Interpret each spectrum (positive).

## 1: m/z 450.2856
221.1177 = 100 = C13H17O3+
139.0756 = 76 = C8H11O2+
111.0806 = 73 = C7H11O+
85.0287 = 55 = C4H5O2+
277.1808 = 26 = C17H25O3+
433.2596 = 19 = C25H37O6+ loss of NH3
175.1117 = 14 = C12H15O+
157.1226 = 11 = C9H17O2+
83.0859 = 8 = C6H11+
93.0701 = 8 = C7H9+
97.0650 = 7 = C6H9O+
203.1069 = 7 = C13H15O2+
197.1902 = 6 = C13H25O+
95.0857 = 3
161.0964 = 2
181.1225 = 2
227.1260 = 2
123.1172 = 2
Call: Best ion formula, uncertain: C25H40NO6+. Retention time: 10.7 min.

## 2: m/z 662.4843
277.2168 = 100 = C18H29O2+
87.0443 = 59 = C4H7O2+
233.1902 = 53 = C16H25O+
89.0599 = 38
131.0704 = 32 = C6H11O3+
133.0862 = 31
147.0806 = 23 = C10H11O+
121.0650 = 21 = C8H9O+
175.0967 = 16 = C8H15O4+
399.2387 = 15
149.0963 = 15 = C10H13O+
165.0911 = 12 = C10H13O2+
511.3648 = 8
313.2020 = 8 = C17H29O5+
235.1330 = 8 = C14H19O3+
255.1596 = 8 = C14H23O4+
191.1069 = 8 = C12H15O2+
163.1125 = 7 = C11H15O+
135.0805 = 7 = C9H11O+
259.2065 = 7 = C18H27O+
193.1227 = 7 = C12H17O2+
321.2440 = 7
161.0961 = 6 = C11H13O+
205.1221 = 6 = C13H17O2+
207.1389 = 6 = C13H19O2+
293.1759 = 6 = C17H25O4+
177.1127 = 5
119.0492 = 5 = C8H7O+
167.1071 = 5 = C10H15O2+
175.1119 = 5 = C12H15O+
275.2375 = 5 = C19H31O+
662.4836 = 5 = precursor
317.2474 = 5 = C21H33O2+
119.0856 = 5 = C9H11+
247.2065 = 4 = C17H27O+
273.2226 = 4
Call: Likely formula C35H64O10 ([M+NH4]+, ion C35H68NO10+). Retention time: 10.7 min.

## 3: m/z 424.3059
84.0810 = 100 = C5H10N+
100.0758 = 30 = C5H10NO+
424.3063 = 25 = precursor
196.1699 = 17 = C12H22NO+
121.1013 = 15 = C9H13+
139.1119 = 14 = C9H15O+
81.0702 = 9 = C6H9+
93.0700 = 8 = C7H9+
89.0599 = 7
95.0857 = 5 = C7H11+
97.1014 = 5 = C7H13+
117.0551 = 4 = C5H9O3+
133.0856 = 4
97.0649 = 4
203.1283 = 4
79.0546 = 3
111.1172 = 3
85.1015 = 3
161.0965 = 2
239.1496 = 2
83.0494 = 2
222.1862 = 2
375.2174 = 2
Call: Best ion formula, uncertain: C24H42NO5+. Retention time: 10.6 min.

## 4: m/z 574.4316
277.2167 = 100 = C18H29O2+
89.0599 = 57
87.0443 = 46 = C4H7O2+
233.1903 = 39 = C16H25O+
311.1859 = 37 = C17H27O5+
225.1488 = 32 = C13H21O3+
121.0649 = 26 = C8H9O+
147.0806 = 24 = C10H11O+
149.0963 = 22 = C10H13O+
133.0861 = 22
205.1227 = 20 = C13H17O2+
161.0964 = 20 = C11H13O+
293.1752 = 15 = C17H25O4+
165.0912 = 15 = C10H13O2+
317.2485 = 14
163.1119 = 12 = C11H15O+
135.0807 = 12 = C9H11O+
177.1121 = 12
131.0705 = 11 = C6H11O3+
119.0494 = 10 = C8H7O+
177.1276 = 10 = C12H17O+
207.1381 = 10 = C13H19O2+
273.2216 = 9 = C19H29O+
557.4070 = 7 = C31H57O8+ loss of NH3
137.0960 = 7 = C9H13O+
187.1123 = 6 = C13H15O+
423.3113 = 5
135.1169 = 4 = C10H15+
249.1481 = 4 = C15H21O3+
119.0855 = 4
159.1171 = 3
167.1072 = 3
189.1275 = 3
101.0598 = 3
175.1119 = 3
177.0913 = 3
Call: Likely formula C31H56O8 ([M+NH4]+, ion C31H60NO8+). Retention time: 10.7 min.

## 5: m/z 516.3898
277.2167 = 100 = C18H29O2+
89.0599 = 34
233.1904 = 29 = C16H25O+
311.1859 = 28
87.0443 = 27 = C4H7O2+
225.1486 = 21 = C13H21O3+
205.1226 = 21 = C13H17O2+
133.0862 = 21
121.0650 = 18 = C8H9O+
165.0909 = 15 = C10H13O2+
149.0964 = 14 = C10H13O+
147.0809 = 13 = C10H11O+
499.3640 = 13 = C28H51O7+ loss of NH3
293.1741 = 11
317.2486 = 11
161.0960 = 10 = C11H13O+
163.1122 = 9 = C11H15O+
177.1276 = 8 = C12H17O+
177.1126 = 7
131.0703 = 7 = C6H11O3+
135.0806 = 7 = C9H11O+
207.1382 = 6 = C13H19O2+
137.0963 = 6 = C9H13O+
119.0493 = 6 = C8H7O+
273.2213 = 5 = C19H29O+
187.1116 = 4 = C13H15O+
109.1015 = 4 = C8H13+
177.0910 = 4
93.0701 = 3
123.0803 = 3
249.1488 = 3
233.1549 = 3
423.3100 = 3
289.2553 = 3
95.0853 = 3
83.0858 = 3
Call: Best ion formula, uncertain: C28H54NO7+. Retention time: 10.6 min.

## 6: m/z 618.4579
233.1903 = 100 = C16H25O+
87.0443 = 70 = C4H7O2+
277.2166 = 69 = C18H29O2+
89.0599 = 65
133.0862 = 62
131.0703 = 51 = C6H11O3+
355.2120 = 43
269.1751 = 42 = C15H25O4+
321.2435 = 32 = C20H33O3+
121.0646 = 31 = C8H9O+
147.0808 = 27 = C10H11O+
175.0971 = 19 = C8H15O4+
149.0964 = 18 = C10H13O+
161.0959 = 18 = C11H13O+
211.1328 = 16 = C12H19O3+
249.1487 = 15 = C15H21O3+
163.1118 = 15 = C11H15O+
207.1383 = 14 = C13H19O2+
165.0913 = 12 = C10H13O2+
191.1069 = 11 = C12H15O2+
317.2479 = 10 = C21H33O2+
467.3371 = 10
337.2005 = 10 = C19H29O5+
273.2216 = 9 = C19H29O+
209.1182 = 8 = C12H17O3+
135.0804 = 7 = C9H11O+
177.1277 = 7 = C12H17O+
119.0855 = 7 = C9H11+
259.2064 = 7 = C18H27O+
119.0492 = 7 = C8H7O+
279.1583 = 7
205.1224 = 6 = C13H17O2+
618.4529 = 6 = precursor
159.1170 = 6 = C12H15+
601.4344 = 6
123.0803 = 6 = C8H11O+
Call: Likely formula C33H60O9 ([M+NH4]+, ion C33H64NO9+). Retention time: 10.7 min.

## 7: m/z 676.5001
233.1905 = 100 = C16H25O+
87.0443 = 68 = C4H7O2+
89.0600 = 61
277.2167 = 53 = C18H29O2+
133.0860 = 49
121.0651 = 39 = C8H9O+
131.0704 = 34 = C6H11O3+
147.0806 = 32 = C10H11O+
269.1755 = 27 = C15H25O4+
163.1117 = 22 = C11H15O+
355.2122 = 22 = C19H31O6+
321.2415 = 20
175.0968 = 18 = C8H15O4+
249.1488 = 17 = C15H21O3+
161.0964 = 16 = C11H13O+
149.0960 = 15 = C10H13O+
135.0808 = 13 = C9H11O+
207.1381 = 10 = C13H19O2+
165.0913 = 10 = C10H13O2+
119.0493 = 10 = C8H7O+
191.1071 = 10 = C12H15O2+
467.3384 = 9
259.2049 = 9
273.2213 = 8 = C19H29O+
337.2012 = 8 = C19H29O5+
211.1328 = 8 = C12H19O3+
177.1124 = 8
177.1275 = 7 = C12H17O+
123.0804 = 7 = C8H11O+
187.1117 = 6 = C13H15O+
205.1227 = 6 = C13H17O2+
145.0650 = 6 = C10H9O+
317.2486 = 6 = C21H33O2+
117.0907 = 6 = C6H13O2+
275.2366 = 5 = C19H31O+
133.0650 = 5 = C9H9O+
Call: Likely formula C36H66O10 ([M+NH4]+, ion C36H70NO10+). Retention time: 10.8 min.
Candidates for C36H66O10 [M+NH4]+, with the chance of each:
- CCCCCCCCCCCCc1ccc(OCCOCCOCCOCCOCCOCCOCCOCCOCCO)cc1 7%
- CCCCOCCOCCOCCOCCOCCOCCOCCOCCOCCOc1ccc(C(C)(C)CC(C)(C)C)cc1 (in silico) 5%
- CCCCCCCCc1ccc(OCCOCCOCCOCCOCCOCCOCCOCCOCCOCCCC)cc1 4%
- none of these 84%

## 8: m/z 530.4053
87.0442 = 100 = C4H7O2+
233.1903 = 93 = C16H25O+
181.1226 = 81 = C11H17O2+
89.0599 = 80
133.0861 = 79
121.0648 = 64 = C8H9O+
249.1492 = 63 = C15H21O3+
161.0963 = 57 = C11H13O+
117.0547 = 49 = C5H9O3+
277.2175 = 46 = C18H29O2+
163.1123 = 29 = C11H15O+
147.0806 = 26 = C10H11O+
267.1595 = 24 = C15H23O4+
101.0598 = 22 = C5H9O2+
135.0804 = 19 = C9H11O+
165.0911 = 18 = C10H13O2+
119.0490 = 17 = C8H7O+
321.2422 = 14
312.2987 = 14
247.2061 = 13 = C17H27O+
325.2017 = 13
137.0961 = 12 = C9H13O+
149.0967 = 11 = C10H13O+
513.3770 = 11
177.1277 = 10 = C12H17O+
189.1272 = 10 = C13H17O+
205.1227 = 10 = C13H17O2+
273.2224 = 9 = C19H29O+
187.1117 = 9 = C13H15O+
314.1445 = 8
207.1381 = 8 = C13H19O2+
291.2311 = 8
119.0859 = 8 = C9H11+
95.0492 = 7 = C6H7O+
209.1166 = 7 = C12H17O3+
91.0546 = 6 = C7H7+
Call: The ion is C29H56NO7+. Retention time: 10.8 min.

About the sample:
Source given for the study: Ocean Environmental Samples
MS platform: Q Exactive
Run details: method: Q Exactive LC-MS
Dataset: 220420 PlumesBlooms EnvMetabOrbi
Keywords: Ocean
